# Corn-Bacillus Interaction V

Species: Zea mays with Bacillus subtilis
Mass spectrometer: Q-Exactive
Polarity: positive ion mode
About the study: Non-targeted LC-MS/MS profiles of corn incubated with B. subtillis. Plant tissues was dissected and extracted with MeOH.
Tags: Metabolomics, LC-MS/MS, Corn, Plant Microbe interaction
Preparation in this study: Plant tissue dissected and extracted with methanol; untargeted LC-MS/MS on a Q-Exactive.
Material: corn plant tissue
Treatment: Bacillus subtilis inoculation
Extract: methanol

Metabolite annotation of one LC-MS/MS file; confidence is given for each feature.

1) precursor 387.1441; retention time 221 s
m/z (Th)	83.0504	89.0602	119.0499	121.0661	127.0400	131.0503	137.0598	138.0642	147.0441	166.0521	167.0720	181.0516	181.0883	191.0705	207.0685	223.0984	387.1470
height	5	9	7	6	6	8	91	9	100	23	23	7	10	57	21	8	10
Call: Ion formula C21H23O7+; adduct and structure open.
Peak formulas, by exact mass: 89.0602 C4H9O2+ | 119.0499 C8H7O+ | 127.0400 C6H7O3+ | 137.0598 C8H9O2+ | 147.0441 C9H7O2+ | 191.0705 C11H11O3+ | 387.1470 C21H23O7+ precursor

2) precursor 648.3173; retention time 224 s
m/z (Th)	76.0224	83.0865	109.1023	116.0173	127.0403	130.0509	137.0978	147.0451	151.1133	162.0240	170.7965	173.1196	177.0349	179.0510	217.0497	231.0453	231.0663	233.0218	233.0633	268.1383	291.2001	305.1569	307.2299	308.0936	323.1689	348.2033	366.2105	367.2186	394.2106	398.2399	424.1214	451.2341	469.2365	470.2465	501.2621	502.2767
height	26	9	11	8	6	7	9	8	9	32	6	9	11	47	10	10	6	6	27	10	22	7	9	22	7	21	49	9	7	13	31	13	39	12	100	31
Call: Unknown.

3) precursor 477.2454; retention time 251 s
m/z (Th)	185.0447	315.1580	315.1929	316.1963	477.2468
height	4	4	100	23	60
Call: Likely formula C24H38O8 ([M+Na]+, ion C24H38NaO8+).
Peak formulas, by exact mass: 185.0447 C8H9O5+ | 315.1580 C17H24NaO4+ | 315.1929 C18H28NaO3+ | 477.2468 C24H38NaO8+ precursor
